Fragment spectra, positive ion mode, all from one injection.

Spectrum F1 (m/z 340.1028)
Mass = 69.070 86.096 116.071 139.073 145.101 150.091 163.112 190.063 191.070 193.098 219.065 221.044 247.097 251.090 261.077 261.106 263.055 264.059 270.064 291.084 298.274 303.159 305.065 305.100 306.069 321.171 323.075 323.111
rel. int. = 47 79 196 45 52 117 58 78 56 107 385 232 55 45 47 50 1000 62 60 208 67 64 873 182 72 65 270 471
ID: Ion C15H18NO8+, likely [M+NH4]+ of C15H14O8; structure open. Retention 3.0 min.
Annotated peaks: 323.075 C15H15O8+ (NH3 lost); 305.065 C15H13O7+ (H2O + NH3 lost); 263.055 C13H11O6+ (C2H7NO2 lost); 251.090 C13H15O5+ (C2H3NO3 lost); 247.097 C14H15O4+ (CH3NO4 lost); 221.044 C11H9O5+; 219.065 C12H11O4+; 191.070 C11H11O3+; 163.112 C11H15O+; 150.091 C9H12NO+; 145.101 C11H13+; 69.070 C5H9+

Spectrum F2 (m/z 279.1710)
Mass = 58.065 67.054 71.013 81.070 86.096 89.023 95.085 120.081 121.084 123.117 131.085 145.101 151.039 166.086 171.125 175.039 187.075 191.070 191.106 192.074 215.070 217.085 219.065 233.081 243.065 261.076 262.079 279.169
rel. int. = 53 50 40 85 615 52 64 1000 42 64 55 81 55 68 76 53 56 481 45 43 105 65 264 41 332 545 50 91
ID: Ion C15H23N2O3+, likely [M+H]+ of C15H22N2O3; structure open. Likely class: Carboxylic acids and derivatives. Retention 3.0 min.
Annotated peaks: 279.169 C15H23N2O3+ precursor; 191.106 C12H15O2+ (C3H8N2O lost); 191.070 C11H11O3+ (C4H12N2 lost); 187.075 C12H11O2+ (C3H12N2O lost); 166.086 C9H12NO2+; 151.039 C8H7O3+; 145.101 C11H13+; 131.085 C10H11+; 123.117 C9H15+; 120.081 C8H10N+; 95.085 C7H11+; 89.023 C3H5O3+; 86.096 C5H12N+; 81.070 C6H9+; 67.054 C5H7+; 58.065 C3H8N+

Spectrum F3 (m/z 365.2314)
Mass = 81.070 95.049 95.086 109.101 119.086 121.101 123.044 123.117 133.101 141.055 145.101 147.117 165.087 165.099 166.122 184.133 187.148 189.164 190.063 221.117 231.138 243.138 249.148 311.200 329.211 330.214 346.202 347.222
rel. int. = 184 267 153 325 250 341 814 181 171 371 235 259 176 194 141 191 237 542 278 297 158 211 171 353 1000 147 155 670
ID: Ion formula C21H33O5+; adduct and structure open. Retention 2.9 min.
Annotated peaks: 347.222 C21H31O4+ (H2O lost); 329.211 C21H29O3+ (2 H2O lost); 311.200 C21H27O2+ (3 H2O lost); 249.148 C15H21O3+; 231.138 C15H19O2+; 221.117 C13H17O3+; 190.063 C11H10O3+•; 189.164 C14H21+; 187.148 C14H19+; 147.117 C11H15+; 145.101 C11H13+; 141.055 C7H9O3+; 123.117 C9H15+; 123.044 C7H7O2+; 119.086 C9H11+; 109.101 C8H13+; 95.086 C7H11+; 95.049 C6H7O+; 81.070 C6H9+

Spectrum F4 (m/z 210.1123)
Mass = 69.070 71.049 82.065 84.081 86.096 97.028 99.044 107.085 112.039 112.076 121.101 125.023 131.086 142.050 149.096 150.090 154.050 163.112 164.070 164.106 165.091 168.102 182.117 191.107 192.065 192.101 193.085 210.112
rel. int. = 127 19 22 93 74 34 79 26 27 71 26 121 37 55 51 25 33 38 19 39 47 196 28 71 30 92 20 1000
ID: Ion formula C11H16NO3+; adduct and structure open. Retention 2.9 min.
Annotated peaks: 210.112 C11H16NO3+ precursor; 192.101 C11H14NO2+ (H2O lost); 182.117 C10H16NO2+ (CO lost); 168.102 C9H14NO2+ (C2H2O lost); 165.091 C10H13O2+ (CH3NO lost); 164.106 C10H14NO+ (CH2O2 lost); 164.070 C9H10NO2+ (C2H6O lost); 154.050 C7H8NO3+ (C4H8 lost); 150.090 C9H12NO+ (C2H4O2 lost); 149.096 C10H13O+ (CH3NO2 lost); 142.050 C6H8NO3+ (C5H8 lost); 131.086 C10H11+ (CH5NO3 lost); 125.023 C6H5O3+ (C5H11N lost); 112.076 C6H10NO+ (C5H6O2 lost); 112.039 C5H6NO2+ (C6H10O lost); 107.085 C8H11+; 99.044 C5H7O2+; 97.028 C5H5O2+; 86.096 C5H12N+; 84.081 C5H10N+; 82.065 C5H8N+; 71.049 C4H7O+; 69.070 C5H9+

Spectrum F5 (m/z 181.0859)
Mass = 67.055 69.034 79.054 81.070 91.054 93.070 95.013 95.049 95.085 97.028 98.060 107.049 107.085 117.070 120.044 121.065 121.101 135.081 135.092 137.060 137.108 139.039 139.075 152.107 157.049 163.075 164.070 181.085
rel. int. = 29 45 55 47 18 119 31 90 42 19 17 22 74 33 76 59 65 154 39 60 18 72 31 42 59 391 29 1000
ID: Ion formula C10H13O3+; adduct and structure open. Retention 3.0 min.
Annotated peaks: 181.085 C10H13O3+ precursor; 163.075 C10H11O2+ (H2O lost); 139.075 C8H11O2+ (C2H2O lost); 139.039 C7H7O3+ (C3H6 lost); 137.060 C8H9O2+ (C2H4O lost); 135.081 C9H11O+ (CH2O2 lost); 121.065 C8H9O+ (C2H4O2 lost); 117.070 C9H9+ (CH2O2 + H2O lost); 107.085 C8H11+ (C2H2O3 lost); 107.049 C7H7O+ (C3H6O2 lost); 97.028 C5H5O2+ (C5H8O lost); 95.085 C7H11+ (C3H2O3 lost); 95.049 C6H7O+ (C4H6O2 lost); 95.013 C5H3O2+ (C5H10O lost); 93.070 C7H9+ (C3H4O3 lost); 91.054 C7H7+ (C3H6O3 lost); 81.070 C6H9+; 79.054 C6H7+; 69.034 C4H5O+; 67.055 C5H7+

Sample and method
Species: Alternaria
Acquired on: Q Exactive
Study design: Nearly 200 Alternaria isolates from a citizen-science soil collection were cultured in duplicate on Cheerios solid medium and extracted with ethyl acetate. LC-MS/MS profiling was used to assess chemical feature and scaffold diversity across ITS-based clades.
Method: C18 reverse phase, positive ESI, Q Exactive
Material: fungal culture extract
Time: 3 weeks
Extract: ethyl acetate
Data set: Chemical and Genetic Fungal Diversity
